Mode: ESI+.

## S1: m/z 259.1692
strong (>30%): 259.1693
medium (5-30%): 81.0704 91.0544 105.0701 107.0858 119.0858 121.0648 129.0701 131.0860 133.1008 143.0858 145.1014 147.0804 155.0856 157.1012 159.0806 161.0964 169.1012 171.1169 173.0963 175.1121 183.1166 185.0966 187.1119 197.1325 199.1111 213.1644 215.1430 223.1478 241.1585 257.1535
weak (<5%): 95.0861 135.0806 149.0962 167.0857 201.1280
Ion formula C17H23O2+; adduct and structure open. Retention time: 7.8 min.
Peaks:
81.0704 C6H9+ loss of C11H14O2
91.0544 C7H7+ loss of C10H16O2
95.0861 C7H11+ loss of C10H12O2
105.0701 C8H9+ loss of C9H14O2
107.0858 C8H11+ loss of C9H12O2
119.0858 C9H11+ loss of C8H12O2
121.0648 C8H9O+ loss of C9H14O
129.0701 C10H9+ loss of C7H14O2
133.1008 C10H13+ loss of C7H10O2
135.0806 C9H11O+ loss of C8H12O
147.0804 C10H11O+ loss of C7H12O
149.0962 C10H13O+ loss of C7H10O
159.0806 C11H11O+ loss of C6H12O
173.0963 C12H13O+ loss of C5H10O
175.1121 C12H15O+ loss of C5H8O
185.0966 C13H13O+ loss of C4H10O
187.1119 C13H15O+ loss of C4H8O
199.1111 C14H15O+ loss of C3H8O
201.1280 C14H17O+ loss of C3H6O
213.1644 C16H21+ loss of CH2O2
215.1430 C15H19O+ loss of C2H4O
223.1478 C17H19+ loss of 2 H2O
241.1585 C17H21O+ loss of H2O
259.1693 C17H23O2+ (precursor)

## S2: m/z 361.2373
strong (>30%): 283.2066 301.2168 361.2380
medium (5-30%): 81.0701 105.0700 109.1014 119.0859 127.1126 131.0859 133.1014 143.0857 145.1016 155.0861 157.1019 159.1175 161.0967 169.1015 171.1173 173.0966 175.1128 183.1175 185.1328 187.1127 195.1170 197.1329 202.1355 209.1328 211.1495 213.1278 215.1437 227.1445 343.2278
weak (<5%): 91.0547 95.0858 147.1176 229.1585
Ion formula C22H33O4+; adduct and structure open. Retention time: 7.7 min.
Peaks:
81.0701 C6H9+
91.0547 C7H7+
95.0858 C7H11+
105.0700 C8H9+
109.1014 C8H13+
119.0859 C9H11+
133.1014 C10H13+
173.0966 C12H13O+ loss of C10H20O3
202.1355 C14H18O+•
213.1278 C15H17O+ loss of C7H16O3
215.1437 C15H19O+ loss of C7H14O3
229.1585 C16H21O+ loss of C6H12O3
301.2168 C20H29O2+ loss of C2H4O2
343.2278 C22H31O3+ loss of H2O
361.2380 C22H33O4+ (precursor)

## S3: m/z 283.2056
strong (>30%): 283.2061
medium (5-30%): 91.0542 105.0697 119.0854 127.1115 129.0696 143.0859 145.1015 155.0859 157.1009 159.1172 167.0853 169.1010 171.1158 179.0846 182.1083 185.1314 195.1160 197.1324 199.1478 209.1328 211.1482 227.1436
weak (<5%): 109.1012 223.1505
Ion formula C20H27O+; adduct and structure open. Likely class: Prenol lipids. Retention time: 7.9 min.
Peaks:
91.0542 C7H7+ loss of C13H20O
105.0697 C8H9+ loss of C12H18O
109.1012 C8H13+ loss of C12H14O
119.0854 C9H11+ loss of C11H16O
127.1115 C8H15O+ loss of C12H12
129.0696 C10H9+ loss of C10H18O
159.1172 C12H15+ loss of C8H12O
167.0853 C13H11+ loss of C7H16O
182.1083 C14H14+•
199.1478 C15H19+ loss of C5H8O
209.1328 C16H17+ loss of C4H10O
211.1482 C16H19+ loss of C4H8O
227.1436 C16H19O+ loss of C4H8
283.2061 C20H27O+ (precursor)

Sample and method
MS platform: impact II
Preparation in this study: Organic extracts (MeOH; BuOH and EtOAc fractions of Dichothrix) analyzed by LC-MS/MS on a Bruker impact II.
Material: dictyol B acetate
Run type: standard
Title: Sea Urchin Feeding studies
Tags: cyanobacteria, algae, sea urchin, molassamide, dictyol B
